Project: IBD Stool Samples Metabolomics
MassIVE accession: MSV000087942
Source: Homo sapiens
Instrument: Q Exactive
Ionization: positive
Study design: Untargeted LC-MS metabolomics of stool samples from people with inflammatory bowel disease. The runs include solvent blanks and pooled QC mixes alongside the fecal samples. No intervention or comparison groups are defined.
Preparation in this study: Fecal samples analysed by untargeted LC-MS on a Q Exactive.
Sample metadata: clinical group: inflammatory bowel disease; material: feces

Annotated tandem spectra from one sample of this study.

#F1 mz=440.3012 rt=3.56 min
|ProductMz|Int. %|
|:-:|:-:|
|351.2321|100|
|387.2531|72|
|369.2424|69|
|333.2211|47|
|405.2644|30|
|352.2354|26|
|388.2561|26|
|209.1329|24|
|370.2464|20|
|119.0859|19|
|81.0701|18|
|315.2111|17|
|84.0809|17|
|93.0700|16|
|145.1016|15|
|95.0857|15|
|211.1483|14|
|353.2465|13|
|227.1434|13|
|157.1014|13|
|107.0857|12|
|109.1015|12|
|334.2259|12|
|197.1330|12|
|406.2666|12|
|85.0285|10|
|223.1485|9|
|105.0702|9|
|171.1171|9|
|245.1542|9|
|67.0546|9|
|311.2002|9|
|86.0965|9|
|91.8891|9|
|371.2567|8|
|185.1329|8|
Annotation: Ion C24H42NO6+, likely [M+NH4]+ of C24H38O6; structure open. (p = 0.96).
Candidates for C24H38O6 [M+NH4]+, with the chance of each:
CC(CCC(=O)O)C1CCC2C3C(=O)C(O)C4CC(O)CCC4(C)C3CC(O)C12C: 0.15
CC(CCC(=O)O)C1CCC2C3C(O)CC4CC(=O)C(O)CC4(C)C3CC(O)C12C: 0.03
something else: 0.82
Fragment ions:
m/z 67.0546 C5H7+
m/z 81.0701 C6H9+
m/z 85.0285 C4H5O2+
m/z 93.0700 C7H9+
m/z 95.0857 C7H11+
m/z 105.0702 C8H9+
m/z 107.0857 C8H11+
m/z 109.1015 C8H13+
m/z 119.0859 C9H11+
m/z 145.1016 C11H13+
m/z 157.1014 C12H13+
m/z 171.1171 C13H15+
m/z 185.1329 C14H17+
m/z 197.1330 C15H17+
m/z 209.1329 C16H17+
m/z 211.1483 C16H19+
m/z 223.1485 C17H19+
m/z 227.1434 C16H19O+
m/z 311.2002 C21H27O2+
m/z 351.2321 C24H31O2+
m/z 369.2424 C24H33O3+
m/z 387.2531 C24H35O4+
m/z 405.2644 C24H37O5+

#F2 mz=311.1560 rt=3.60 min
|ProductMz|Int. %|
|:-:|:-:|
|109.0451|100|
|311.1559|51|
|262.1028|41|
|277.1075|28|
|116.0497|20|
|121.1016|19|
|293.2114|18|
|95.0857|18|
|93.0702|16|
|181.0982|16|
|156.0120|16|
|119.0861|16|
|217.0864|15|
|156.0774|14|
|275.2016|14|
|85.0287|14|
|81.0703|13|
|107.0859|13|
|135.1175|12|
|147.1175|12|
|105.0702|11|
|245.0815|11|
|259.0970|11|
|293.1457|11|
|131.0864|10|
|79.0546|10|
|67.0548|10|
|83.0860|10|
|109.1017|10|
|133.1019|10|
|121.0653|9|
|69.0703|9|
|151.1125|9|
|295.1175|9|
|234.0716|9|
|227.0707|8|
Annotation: [M+H]+ of C19H19FN2O: N-desmethyl-citalopram, CNCCCC1(c2ccc(F)cc2)OCc2cc(C#N)ccc21. (p = 1.00).
Candidates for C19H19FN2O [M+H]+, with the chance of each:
N-desmethyl-citalopram, CNCCCC1(c2ccc(F)cc2)OCc2cc(C#N)ccc21: 1.00
something else: 0.00
Fragment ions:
m/z 67.0548 C5H7+
m/z 69.0703 C5H9+
m/z 81.0703 C6H9+
m/z 83.0860 C6H11+
m/z 93.0702 C7H9+
m/z 95.0857 C7H11+
m/z 105.0702 C8H9+
m/z 107.0859 C8H11+
m/z 109.0451 C7H6F+ fluorobenzyl
m/z 109.1017 C8H13+
m/z 116.0497 C8H6N+
m/z 121.0653 C8H9O+
m/z 151.1125 C10H15O+
m/z 234.0716 C16H9FN+
m/z 262.1028 C18H13FN+
m/z 293.1457 C19H18FN2+
m/z 311.1559 precursor

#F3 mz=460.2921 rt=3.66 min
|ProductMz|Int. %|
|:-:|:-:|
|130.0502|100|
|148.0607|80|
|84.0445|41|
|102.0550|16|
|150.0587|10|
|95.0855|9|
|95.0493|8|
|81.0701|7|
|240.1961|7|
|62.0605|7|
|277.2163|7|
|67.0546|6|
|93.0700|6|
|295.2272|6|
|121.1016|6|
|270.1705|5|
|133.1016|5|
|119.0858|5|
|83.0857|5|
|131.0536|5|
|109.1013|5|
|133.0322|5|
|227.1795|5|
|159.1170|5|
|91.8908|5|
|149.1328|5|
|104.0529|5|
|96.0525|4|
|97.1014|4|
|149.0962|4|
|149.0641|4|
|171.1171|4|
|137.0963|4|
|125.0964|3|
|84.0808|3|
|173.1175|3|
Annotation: Ion C23H42NO8+, likely [M+H]+ of C23H41NO8; structure open. Class: Carboxylic acids and derivatives. (p = 0.91).
Fragment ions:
m/z 62.0605 C2H8NO+
m/z 67.0546 C5H7+
m/z 81.0701 C6H9+
m/z 83.0857 C6H11+
m/z 84.0445 C4H6NO+
m/z 93.0700 C7H9+
m/z 95.0493 C6H7O+
m/z 95.0855 C7H11+
m/z 97.1014 C7H13+
m/z 102.0550 C4H8NO2+
m/z 109.1013 C8H13+
m/z 119.0858 C9H11+
m/z 121.1016 C9H13+
m/z 130.0502 C5H8NO3+
m/z 133.1016 C10H13+
m/z 148.0607 C5H10NO4+
m/z 149.1328 C11H17+
m/z 159.1170 C12H15+
m/z 227.1795 C17H23+
m/z 240.1961 C14H26NO2+
m/z 270.1705 C14H24NO4+
m/z 277.2163 C18H29O2+
m/z 295.2272 C18H31O3+

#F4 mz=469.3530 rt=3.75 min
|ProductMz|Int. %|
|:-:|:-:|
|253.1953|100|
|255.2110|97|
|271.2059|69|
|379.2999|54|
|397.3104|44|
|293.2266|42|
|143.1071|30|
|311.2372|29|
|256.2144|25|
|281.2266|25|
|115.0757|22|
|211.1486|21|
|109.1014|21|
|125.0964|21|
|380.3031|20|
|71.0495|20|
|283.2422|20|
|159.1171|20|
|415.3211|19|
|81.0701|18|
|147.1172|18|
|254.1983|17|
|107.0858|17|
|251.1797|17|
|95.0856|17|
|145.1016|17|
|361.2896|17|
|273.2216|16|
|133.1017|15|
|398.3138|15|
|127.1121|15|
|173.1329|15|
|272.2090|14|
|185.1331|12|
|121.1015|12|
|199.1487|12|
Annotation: Ion C27H49O6+, likely [M+H]+ of C27H48O6; structure open. (p = 0.91).
Fragment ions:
m/z 71.0495 C4H7O+
m/z 81.0701 C6H9+
m/z 95.0856 C7H11+
m/z 107.0858 C8H11+
m/z 109.1014 C8H13+
m/z 115.0757 C6H11O2+
m/z 121.1015 C9H13+
m/z 125.0964 C8H13O+
m/z 127.1121 C8H15O+
m/z 133.1017 C10H13+
m/z 143.1071 C8H15O2+
m/z 145.1016 C11H13+
m/z 147.1172 C11H15+
m/z 159.1171 C12H15+
m/z 173.1329 C13H17+
m/z 185.1331 C14H17+
m/z 199.1487 C15H19+
m/z 211.1486 C16H19+
m/z 251.1797 C19H23+
m/z 253.1953 C19H25+
m/z 255.2110 C19H27+
m/z 379.2999 C27H39O+
m/z 397.3104 C27H41O2+
m/z 415.3211 C27H43O3+

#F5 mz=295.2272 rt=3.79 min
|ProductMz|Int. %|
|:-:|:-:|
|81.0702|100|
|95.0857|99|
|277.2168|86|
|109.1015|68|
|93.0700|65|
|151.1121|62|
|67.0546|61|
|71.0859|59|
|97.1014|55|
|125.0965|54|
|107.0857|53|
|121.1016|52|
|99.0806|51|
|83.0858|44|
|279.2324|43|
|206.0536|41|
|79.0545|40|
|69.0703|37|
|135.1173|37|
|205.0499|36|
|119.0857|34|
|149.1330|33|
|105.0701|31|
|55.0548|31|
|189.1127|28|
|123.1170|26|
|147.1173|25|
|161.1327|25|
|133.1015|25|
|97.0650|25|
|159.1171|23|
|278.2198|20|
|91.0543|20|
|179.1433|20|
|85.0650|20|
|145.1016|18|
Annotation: The ion is C18H31O3+. (p = 1.00).
Fragment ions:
m/z 55.0548 C4H7+
m/z 67.0546 C5H7+
m/z 69.0703 C5H9+
m/z 71.0859 C5H11+
m/z 79.0545 C6H7+
m/z 81.0702 C6H9+
m/z 83.0858 C6H11+
m/z 85.0650 C5H9O+
m/z 91.0543 C7H7+
m/z 93.0700 C7H9+
m/z 95.0857 C7H11+
m/z 97.0650 C6H9O+
m/z 97.1014 C7H13+
m/z 99.0806 C6H11O+
m/z 105.0701 C8H9+
m/z 107.0857 C8H11+
m/z 109.1015 C8H13+
m/z 119.0857 C9H11+
m/z 121.1016 C9H13+
m/z 123.1170 C9H15+
m/z 125.0965 C8H13O+
m/z 133.1015 C10H13+
m/z 135.1173 C10H15+
m/z 145.1016 C11H13+
m/z 147.1173 C11H15+
m/z 149.1330 C11H17+
m/z 151.1121 C10H15O+
m/z 159.1171 C12H15+
m/z 161.1327 C12H17+
m/z 179.1433 C12H19O+
m/z 277.2168 C18H29O2+

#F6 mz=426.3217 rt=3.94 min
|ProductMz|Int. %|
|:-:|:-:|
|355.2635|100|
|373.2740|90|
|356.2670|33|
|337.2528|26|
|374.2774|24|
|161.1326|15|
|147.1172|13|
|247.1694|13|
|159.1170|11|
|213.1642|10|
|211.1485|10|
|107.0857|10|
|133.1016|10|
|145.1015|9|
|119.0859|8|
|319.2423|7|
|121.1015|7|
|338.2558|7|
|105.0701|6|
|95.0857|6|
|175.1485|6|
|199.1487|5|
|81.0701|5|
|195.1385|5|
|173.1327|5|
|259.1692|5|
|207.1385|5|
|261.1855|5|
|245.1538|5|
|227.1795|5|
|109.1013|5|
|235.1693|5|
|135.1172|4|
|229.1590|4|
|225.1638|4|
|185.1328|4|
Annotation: [M+NH4]+ of cholic acid (C24H40O5); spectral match. C1C(O)CCC2(C)C1CC(O)C1C2CC(O)C2(C)C(C(C)CCC(=O)O)CCC12.
Fragment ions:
m/z 81.0701 C6H9+
m/z 95.0857 C7H11+
m/z 105.0701 C8H9+
m/z 107.0857 C8H11+
m/z 119.0859 C9H11+
m/z 121.1015 C9H13+
m/z 133.1016 C10H13+
m/z 135.1172 C10H15+
m/z 145.1015 C11H13+
m/z 147.1172 C11H15+
m/z 159.1170 C12H15+
m/z 161.1326 C12H17+
m/z 173.1327 C13H17+
m/z 185.1328 C14H17+
m/z 199.1487 C15H19+
m/z 213.1642 C16H21+
m/z 227.1795 C17H23+
m/z 337.2528 C24H33O+
m/z 355.2635 C24H35O2+
m/z 373.2740 C24H37O3+

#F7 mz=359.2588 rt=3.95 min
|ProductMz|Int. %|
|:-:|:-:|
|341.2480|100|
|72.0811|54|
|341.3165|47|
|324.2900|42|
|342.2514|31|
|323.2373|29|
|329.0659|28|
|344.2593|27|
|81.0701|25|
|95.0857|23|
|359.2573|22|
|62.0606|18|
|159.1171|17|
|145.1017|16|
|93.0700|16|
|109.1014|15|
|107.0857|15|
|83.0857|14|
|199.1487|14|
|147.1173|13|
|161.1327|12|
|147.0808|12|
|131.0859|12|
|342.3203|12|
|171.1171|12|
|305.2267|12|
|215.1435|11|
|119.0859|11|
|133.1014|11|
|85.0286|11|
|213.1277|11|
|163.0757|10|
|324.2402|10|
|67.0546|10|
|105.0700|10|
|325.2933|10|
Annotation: The ion is C23H35O3+. (p = 0.98).
Fragment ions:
m/z 67.0546 C5H7+
m/z 81.0701 C6H9+
m/z 83.0857 C6H11+
m/z 85.0286 C4H5O2+
m/z 93.0700 C7H9+
m/z 95.0857 C7H11+
m/z 105.0700 C8H9+
m/z 107.0857 C8H11+
m/z 109.1014 C8H13+
m/z 119.0859 C9H11+
m/z 131.0859 C10H11+
m/z 133.1014 C10H13+
m/z 145.1017 C11H13+
m/z 147.0808 C10H11O+
m/z 147.1173 C11H15+
m/z 159.1171 C12H15+
m/z 161.1327 C12H17+
m/z 163.0757 C10H11O2+
m/z 171.1171 C13H15+
m/z 199.1487 C15H19+
m/z 213.1277 C15H17O+
m/z 215.1435 C15H19O+
m/z 305.2267 C23H29+
m/z 323.2373 C23H31O+
m/z 341.2480 C23H33O2+
m/z 359.2573 precursor

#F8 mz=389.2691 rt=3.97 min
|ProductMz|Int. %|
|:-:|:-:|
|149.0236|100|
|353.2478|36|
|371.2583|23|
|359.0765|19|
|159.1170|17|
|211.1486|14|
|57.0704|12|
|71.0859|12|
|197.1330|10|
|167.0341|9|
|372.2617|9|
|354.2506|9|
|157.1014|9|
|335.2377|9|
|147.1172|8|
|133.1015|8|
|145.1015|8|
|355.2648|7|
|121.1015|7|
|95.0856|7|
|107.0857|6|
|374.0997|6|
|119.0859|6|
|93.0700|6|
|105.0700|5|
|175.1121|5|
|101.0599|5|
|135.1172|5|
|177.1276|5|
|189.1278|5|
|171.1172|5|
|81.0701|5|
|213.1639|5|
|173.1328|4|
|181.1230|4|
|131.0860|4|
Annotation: The ion is C24H37O4+. (p = 1.00).
Fragment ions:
m/z 57.0704 C4H9+
m/z 71.0859 C5H11+
m/z 81.0701 C6H9+
m/z 93.0700 C7H9+
m/z 95.0856 C7H11+
m/z 101.0599 C5H9O2+
m/z 105.0700 C8H9+
m/z 107.0857 C8H11+
m/z 119.0859 C9H11+
m/z 121.1015 C9H13+
m/z 131.0860 C10H11+
m/z 133.1015 C10H13+
m/z 135.1172 C10H15+
m/z 145.1015 C11H13+
m/z 147.1172 C11H15+
m/z 149.0236 C8H5O3+
m/z 157.1014 C12H13+
m/z 159.1170 C12H15+
m/z 167.0341 C8H7O4+
m/z 171.1172 C13H15+
m/z 173.1328 C13H17+
m/z 175.1121 C12H15O+
m/z 177.1276 C12H17O+
m/z 181.1230 C11H17O2+
m/z 189.1278 C13H17O+
m/z 197.1330 C15H17+
m/z 211.1486 C16H19+
m/z 213.1639 C16H21+
m/z 335.2377 C24H31O+
m/z 353.2478 C24H33O2+
m/z 371.2583 C24H35O3+

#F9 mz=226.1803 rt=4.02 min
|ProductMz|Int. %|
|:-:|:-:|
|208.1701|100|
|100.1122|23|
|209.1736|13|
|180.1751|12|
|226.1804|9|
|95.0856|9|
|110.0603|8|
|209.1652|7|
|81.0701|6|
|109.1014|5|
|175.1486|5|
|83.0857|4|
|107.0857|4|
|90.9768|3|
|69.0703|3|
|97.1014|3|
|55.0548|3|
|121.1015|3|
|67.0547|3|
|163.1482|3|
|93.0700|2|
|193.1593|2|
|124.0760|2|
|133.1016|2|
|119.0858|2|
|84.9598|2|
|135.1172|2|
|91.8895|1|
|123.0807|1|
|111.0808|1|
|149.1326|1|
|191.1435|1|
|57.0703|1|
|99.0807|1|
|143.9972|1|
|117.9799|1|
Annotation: Ion C13H24NO2+, likely [M+H]+ of C13H23NO2; structure open. (p = 0.71).
Fragment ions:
m/z 81.0701 C6H9+
m/z 83.0857 C6H11+
m/z 95.0856 C7H11+
m/z 100.1122 C6H14N+
m/z 107.0857 C8H11+
m/z 109.1014 C8H13+
m/z 110.0603 C6H8NO+
m/z 180.1751 C12H22N+
m/z 208.1701 C13H22NO+
m/z 226.1804 precursor

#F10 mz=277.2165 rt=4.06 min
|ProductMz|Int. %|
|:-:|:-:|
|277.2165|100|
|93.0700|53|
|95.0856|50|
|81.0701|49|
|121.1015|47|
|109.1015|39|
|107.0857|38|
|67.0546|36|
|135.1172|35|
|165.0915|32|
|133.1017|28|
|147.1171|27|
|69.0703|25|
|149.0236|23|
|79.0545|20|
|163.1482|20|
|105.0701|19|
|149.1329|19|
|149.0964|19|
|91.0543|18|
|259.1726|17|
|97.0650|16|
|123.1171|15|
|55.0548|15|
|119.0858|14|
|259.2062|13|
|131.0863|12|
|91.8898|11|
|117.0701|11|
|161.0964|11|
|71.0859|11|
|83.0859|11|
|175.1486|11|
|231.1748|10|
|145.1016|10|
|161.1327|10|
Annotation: The ion is C18H29O2+. (p = 1.00).
Fragment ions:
m/z 55.0548 C4H7+
m/z 67.0546 C5H7+
m/z 69.0703 C5H9+
m/z 71.0859 C5H11+
m/z 79.0545 C6H7+
m/z 81.0701 C6H9+
m/z 83.0859 C6H11+
m/z 91.0543 C7H7+
m/z 93.0700 C7H9+
m/z 95.0856 C7H11+
m/z 97.0650 C6H9O+
m/z 105.0701 C8H9+
m/z 107.0857 C8H11+
m/z 109.1015 C8H13+
m/z 117.0701 C9H9+
m/z 119.0858 C9H11+
m/z 121.1015 C9H13+
m/z 123.1171 C9H15+
m/z 131.0863 C10H11+
m/z 133.1017 C10H13+
m/z 135.1172 C10H15+
m/z 145.1016 C11H13+
m/z 147.1171 C11H15+
m/z 149.0964 C10H13O+
m/z 149.1329 C11H17+
m/z 161.0964 C11H13O+
m/z 161.1327 C12H17+
m/z 163.1482 C12H19+
m/z 165.0915 C10H13O2+
m/z 175.1486 C13H19+
m/z 231.1748 C16H23O+
m/z 259.2062 C18H27O+
m/z 277.2165 precursor

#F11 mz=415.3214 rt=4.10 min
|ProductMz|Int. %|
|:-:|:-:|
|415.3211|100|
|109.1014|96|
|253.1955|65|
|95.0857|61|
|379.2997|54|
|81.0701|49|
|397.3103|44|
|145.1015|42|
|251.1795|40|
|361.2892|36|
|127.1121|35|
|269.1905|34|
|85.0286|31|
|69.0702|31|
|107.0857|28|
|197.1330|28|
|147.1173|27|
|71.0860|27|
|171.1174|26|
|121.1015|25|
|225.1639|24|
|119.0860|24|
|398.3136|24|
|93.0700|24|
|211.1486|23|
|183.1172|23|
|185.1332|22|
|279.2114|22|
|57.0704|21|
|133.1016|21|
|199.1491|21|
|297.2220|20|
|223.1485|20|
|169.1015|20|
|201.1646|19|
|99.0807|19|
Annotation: The ion is C27H43O3+. Class: Steroids and steroid derivatives. (p = 1.00).
Fragment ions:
m/z 57.0704 C4H9+
m/z 69.0702 C5H9+
m/z 71.0860 C5H11+
m/z 81.0701 C6H9+
m/z 85.0286 C4H5O2+
m/z 93.0700 C7H9+
m/z 95.0857 C7H11+
m/z 99.0807 C6H11O+
m/z 107.0857 C8H11+
m/z 109.1014 C8H13+
m/z 119.0860 C9H11+
m/z 121.1015 C9H13+
m/z 127.1121 C8H15O+
m/z 133.1016 C10H13+
m/z 145.1015 C11H13+
m/z 147.1173 C11H15+
m/z 169.1015 C13H13+
m/z 171.1174 C13H15+
m/z 183.1172 C14H15+
m/z 185.1332 C14H17+
m/z 197.1330 C15H17+
m/z 199.1491 C15H19+
m/z 201.1646 C15H21+
m/z 211.1486 C16H19+
m/z 223.1485 C17H19+
m/z 225.1639 C17H21+
m/z 253.1955 C19H25+
m/z 269.1905 C19H25O+
m/z 297.2220 C21H29O+
m/z 361.2892 C27H37+
m/z 379.2997 C27H39O+
m/z 397.3103 C27H41O2+
m/z 415.3211 precursor

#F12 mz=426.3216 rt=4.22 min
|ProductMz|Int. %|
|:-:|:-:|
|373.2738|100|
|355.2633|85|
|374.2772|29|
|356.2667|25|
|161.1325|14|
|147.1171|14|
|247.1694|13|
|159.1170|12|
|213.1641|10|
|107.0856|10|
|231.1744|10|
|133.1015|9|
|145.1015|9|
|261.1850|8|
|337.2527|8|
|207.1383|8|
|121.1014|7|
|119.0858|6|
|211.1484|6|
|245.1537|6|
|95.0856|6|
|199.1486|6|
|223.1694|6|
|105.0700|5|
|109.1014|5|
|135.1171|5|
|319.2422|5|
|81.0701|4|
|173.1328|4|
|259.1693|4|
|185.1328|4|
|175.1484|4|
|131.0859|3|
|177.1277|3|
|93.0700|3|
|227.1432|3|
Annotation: Tentative: cholic acid (C24H40O5, [M+NH4]+), CC(CCC(=O)O)C1CCC2C3C(O)CC4CC(O)CCC4(C)C3CC(O)C12C, or a close isomer.
Fragment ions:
m/z 81.0701 C6H9+
m/z 93.0700 C7H9+
m/z 95.0856 C7H11+
m/z 105.0700 C8H9+
m/z 107.0856 C8H11+
m/z 119.0858 C9H11+
m/z 121.1014 C9H13+
m/z 131.0859 C10H11+
m/z 133.1015 C10H13+
m/z 135.1171 C10H15+
m/z 145.1015 C11H13+
m/z 147.1171 C11H15+
m/z 159.1170 C12H15+
m/z 161.1325 C12H17+
m/z 173.1328 C13H17+
m/z 185.1328 C14H17+
m/z 199.1486 C15H19+
m/z 213.1641 C16H21+
m/z 227.1432 C16H19O+
m/z 337.2527 C24H33O+
m/z 355.2633 C24H35O2+
m/z 373.2738 C24H37O3+

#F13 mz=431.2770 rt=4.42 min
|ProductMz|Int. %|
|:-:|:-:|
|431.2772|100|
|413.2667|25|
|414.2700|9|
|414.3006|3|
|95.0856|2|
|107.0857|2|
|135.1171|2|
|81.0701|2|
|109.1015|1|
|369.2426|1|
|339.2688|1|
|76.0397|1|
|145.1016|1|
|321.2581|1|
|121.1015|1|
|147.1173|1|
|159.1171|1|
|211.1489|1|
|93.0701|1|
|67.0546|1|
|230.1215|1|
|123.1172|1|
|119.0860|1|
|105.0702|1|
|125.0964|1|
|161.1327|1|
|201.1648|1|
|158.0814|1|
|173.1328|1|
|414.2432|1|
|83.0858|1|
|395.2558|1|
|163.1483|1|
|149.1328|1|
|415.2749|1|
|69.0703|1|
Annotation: Ion C24H40NaO5+, likely [M+Na]+ of C24H40O5; structure open. (p = 0.99).
Candidates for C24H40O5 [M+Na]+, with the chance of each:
CC(CCC(=O)O)C1CCC2C3C(CCC12C)C1(C)CCC(O)CC1CC3(O)O: 0.09
3alpha,11beta,12beta-Trihydroxy-5beta-cholan-24-oic Acid, CC(CCC(=O)O)C1CCC2C3CCC4CC(O)CCC4(C)C3C(O)C(O)C12C: 0.08
CC(CCC(=O)O)C1CCC2C3CCC4CCC(O)C(O)(O)C4(C)C3CCC12C: 0.06
cholic acid, CC(CCC(=O)O)C1CCC2C3C(O)CC4CC(O)CCC4(C)C3CC(O)C12C: 0.05
3beta,5alpha,6beta-Trihydroxycholan-24-oic Acid, CC(CCC(=O)O)C1CCC2C3CC(O)C4(O)CC(O)CCC4(C)C3CCC12C: 0.05
something else: 0.67
Fragment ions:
m/z 81.0701 C6H9+
m/z 95.0856 C7H11+
m/z 107.0857 C8H11+
m/z 109.1015 C8H13+
m/z 121.1015 C9H13+
m/z 135.1171 C10H15+
m/z 145.1016 C11H13+
m/z 147.1173 C11H15+
m/z 339.2688 C24H35O+
m/z 413.2667 C24H38NaO4+
m/z 431.2772 precursor

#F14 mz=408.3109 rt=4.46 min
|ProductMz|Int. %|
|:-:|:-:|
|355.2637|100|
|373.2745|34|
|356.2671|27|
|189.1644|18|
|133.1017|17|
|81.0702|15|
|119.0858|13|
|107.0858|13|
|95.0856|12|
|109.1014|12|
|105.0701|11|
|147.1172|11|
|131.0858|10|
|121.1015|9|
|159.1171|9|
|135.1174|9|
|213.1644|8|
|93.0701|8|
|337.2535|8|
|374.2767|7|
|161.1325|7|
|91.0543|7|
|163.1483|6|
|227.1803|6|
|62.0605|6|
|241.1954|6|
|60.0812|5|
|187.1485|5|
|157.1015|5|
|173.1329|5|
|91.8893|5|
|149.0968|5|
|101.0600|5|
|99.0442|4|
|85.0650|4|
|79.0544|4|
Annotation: The ion is C24H42NO4+. (p = 1.00).
Fragment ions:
m/z 79.0544 C6H7+
m/z 81.0702 C6H9+
m/z 85.0650 C5H9O+
m/z 91.0543 C7H7+
m/z 93.0701 C7H9+
m/z 95.0856 C7H11+
m/z 99.0442 C5H7O2+
m/z 101.0600 C5H9O2+
m/z 105.0701 C8H9+
m/z 107.0858 C8H11+
m/z 109.1014 C8H13+
m/z 119.0858 C9H11+
m/z 121.1015 C9H13+
m/z 131.0858 C10H11+
m/z 133.1017 C10H13+
m/z 135.1174 C10H15+
m/z 147.1172 C11H15+
m/z 149.0968 C10H13O+
m/z 157.1015 C12H13+
m/z 159.1171 C12H15+
m/z 161.1325 C12H17+
m/z 163.1483 C12H19+
m/z 173.1329 C13H17+
m/z 187.1485 C14H19+
m/z 189.1644 C14H21+
m/z 213.1644 C16H21+
m/z 337.2535 C24H33O+
m/z 355.2637 C24H35O2+
m/z 373.2745 C24H37O3+

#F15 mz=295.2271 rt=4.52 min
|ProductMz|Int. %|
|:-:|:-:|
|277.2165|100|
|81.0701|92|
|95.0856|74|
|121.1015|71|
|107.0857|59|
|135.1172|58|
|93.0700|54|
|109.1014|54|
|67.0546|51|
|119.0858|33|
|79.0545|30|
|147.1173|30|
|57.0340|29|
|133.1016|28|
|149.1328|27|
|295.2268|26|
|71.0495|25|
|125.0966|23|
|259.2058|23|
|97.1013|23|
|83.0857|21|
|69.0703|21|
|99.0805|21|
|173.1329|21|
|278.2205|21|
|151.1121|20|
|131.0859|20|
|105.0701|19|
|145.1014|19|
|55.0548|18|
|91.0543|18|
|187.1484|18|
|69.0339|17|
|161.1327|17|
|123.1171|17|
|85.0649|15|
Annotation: The ion is C18H31O3+. (p = 1.00).
Fragment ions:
m/z 55.0548 C4H7+
m/z 57.0340 C3H5O+
m/z 67.0546 C5H7+
m/z 69.0339 C4H5O+
m/z 69.0703 C5H9+
m/z 71.0495 C4H7O+
m/z 79.0545 C6H7+
m/z 81.0701 C6H9+
m/z 83.0857 C6H11+
m/z 85.0649 C5H9O+
m/z 91.0543 C7H7+
m/z 93.0700 C7H9+
m/z 95.0856 C7H11+
m/z 97.1013 C7H13+
m/z 99.0805 C6H11O+
m/z 105.0701 C8H9+
m/z 107.0857 C8H11+
m/z 109.1014 C8H13+
m/z 119.0858 C9H11+
m/z 121.1015 C9H13+
m/z 123.1171 C9H15+
m/z 125.0966 C8H13O+
m/z 131.0859 C10H11+
m/z 133.1016 C10H13+
m/z 135.1172 C10H15+
m/z 145.1014 C11H13+
m/z 147.1173 C11H15+
m/z 149.1328 C11H17+
m/z 151.1121 C10H15O+
m/z 161.1327 C12H17+
m/z 259.2058 C18H27O+
m/z 277.2165 C18H29O2+
m/z 295.2268 precursor

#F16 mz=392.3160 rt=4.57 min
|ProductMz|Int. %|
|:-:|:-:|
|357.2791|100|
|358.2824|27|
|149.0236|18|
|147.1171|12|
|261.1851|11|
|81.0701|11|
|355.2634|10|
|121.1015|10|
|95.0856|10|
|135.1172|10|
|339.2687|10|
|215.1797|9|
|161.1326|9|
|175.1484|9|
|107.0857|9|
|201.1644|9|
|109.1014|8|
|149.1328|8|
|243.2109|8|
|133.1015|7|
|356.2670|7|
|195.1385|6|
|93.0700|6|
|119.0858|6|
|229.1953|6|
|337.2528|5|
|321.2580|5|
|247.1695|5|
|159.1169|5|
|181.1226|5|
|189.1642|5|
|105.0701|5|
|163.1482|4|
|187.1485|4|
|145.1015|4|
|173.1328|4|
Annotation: The ion is C24H42NO3+. (p = 0.99).
Fragment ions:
m/z 81.0701 C6H9+
m/z 93.0700 C7H9+
m/z 95.0856 C7H11+
m/z 105.0701 C8H9+
m/z 107.0857 C8H11+
m/z 109.1014 C8H13+
m/z 119.0858 C9H11+
m/z 121.1015 C9H13+
m/z 133.1015 C10H13+
m/z 135.1172 C10H15+
m/z 147.1171 C11H15+
m/z 149.0236 C8H5O3+
m/z 149.1328 C11H17+
m/z 159.1169 C12H15+
m/z 161.1326 C12H17+
m/z 163.1482 C12H19+
m/z 175.1484 C13H19+
m/z 181.1226 C11H17O2+
m/z 187.1485 C14H19+
m/z 189.1642 C14H21+
m/z 195.1385 C12H19O2+
m/z 201.1644 C15H21+
m/z 215.1797 C16H23+
m/z 229.1953 C17H25+
m/z 243.2109 C18H27+
m/z 247.1695 C16H23O2+
m/z 261.1851 C17H25O2+
m/z 321.2580 C24H33+
m/z 339.2687 C24H35O+
m/z 357.2791 C24H37O2+

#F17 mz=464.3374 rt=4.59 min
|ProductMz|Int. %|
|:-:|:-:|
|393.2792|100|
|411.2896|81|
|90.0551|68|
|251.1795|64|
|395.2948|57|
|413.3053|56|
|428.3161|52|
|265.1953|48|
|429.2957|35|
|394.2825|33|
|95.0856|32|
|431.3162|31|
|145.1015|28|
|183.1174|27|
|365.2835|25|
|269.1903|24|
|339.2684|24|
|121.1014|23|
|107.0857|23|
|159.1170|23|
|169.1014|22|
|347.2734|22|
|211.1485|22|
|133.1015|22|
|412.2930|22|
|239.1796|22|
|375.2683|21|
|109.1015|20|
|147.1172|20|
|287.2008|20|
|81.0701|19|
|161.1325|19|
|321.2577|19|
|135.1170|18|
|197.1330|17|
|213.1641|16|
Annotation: The ion is C27H46NO5+. (p = 0.99).
Fragment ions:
m/z 81.0701 C6H9+
m/z 95.0856 C7H11+
m/z 107.0857 C8H11+
m/z 109.1015 C8H13+
m/z 121.1014 C9H13+
m/z 133.1015 C10H13+
m/z 135.1170 C10H15+
m/z 145.1015 C11H13+
m/z 147.1172 C11H15+
m/z 159.1170 C12H15+
m/z 161.1325 C12H17+
m/z 169.1014 C13H13+
m/z 183.1174 C14H15+
m/z 197.1330 C15H17+
m/z 211.1485 C16H19+
m/z 213.1641 C16H21+
m/z 239.1796 C18H23+
m/z 251.1795 C19H23+
m/z 287.2008 C19H27O2+
m/z 321.2577 C24H33+
m/z 339.2684 C24H35O+
m/z 347.2734 C26H35+
m/z 365.2835 C26H37O+
m/z 375.2683 C27H35O+
m/z 393.2792 C27H37O2+
m/z 411.2896 C27H39O3+
m/z 428.3161 C27H42NO3+

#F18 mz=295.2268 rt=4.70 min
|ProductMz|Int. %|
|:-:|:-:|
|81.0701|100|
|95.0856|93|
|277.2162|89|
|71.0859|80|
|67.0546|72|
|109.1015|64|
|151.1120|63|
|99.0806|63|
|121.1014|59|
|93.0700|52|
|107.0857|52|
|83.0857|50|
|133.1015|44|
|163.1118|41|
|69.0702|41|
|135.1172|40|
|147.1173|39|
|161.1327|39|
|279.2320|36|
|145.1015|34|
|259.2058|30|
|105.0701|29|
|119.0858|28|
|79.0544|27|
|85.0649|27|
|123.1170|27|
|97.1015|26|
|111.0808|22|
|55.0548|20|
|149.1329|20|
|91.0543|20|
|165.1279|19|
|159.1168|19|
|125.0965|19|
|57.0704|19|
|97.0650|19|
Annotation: The ion is C18H31O3+. (p = 1.00).
Fragment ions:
m/z 55.0548 C4H7+
m/z 57.0704 C4H9+
m/z 67.0546 C5H7+
m/z 69.0702 C5H9+
m/z 71.0859 C5H11+
m/z 79.0544 C6H7+
m/z 81.0701 C6H9+
m/z 83.0857 C6H11+
m/z 85.0649 C5H9O+
m/z 91.0543 C7H7+
m/z 93.0700 C7H9+
m/z 95.0856 C7H11+
m/z 97.0650 C6H9O+
m/z 97.1015 C7H13+
m/z 99.0806 C6H11O+
m/z 105.0701 C8H9+
m/z 107.0857 C8H11+
m/z 109.1015 C8H13+
m/z 111.0808 C7H11O+
m/z 119.0858 C9H11+
m/z 121.1014 C9H13+
m/z 123.1170 C9H15+
m/z 125.0965 C8H13O+
m/z 133.1015 C10H13+
m/z 135.1172 C10H15+
m/z 145.1015 C11H13+
m/z 147.1173 C11H15+
m/z 149.1329 C11H17+
m/z 151.1120 C10H15O+
m/z 159.1168 C12H15+
m/z 161.1327 C12H17+
m/z 163.1118 C11H15O+
m/z 165.1279 C11H17O+
m/z 259.2058 C18H27O+
m/z 277.2162 C18H29O2+
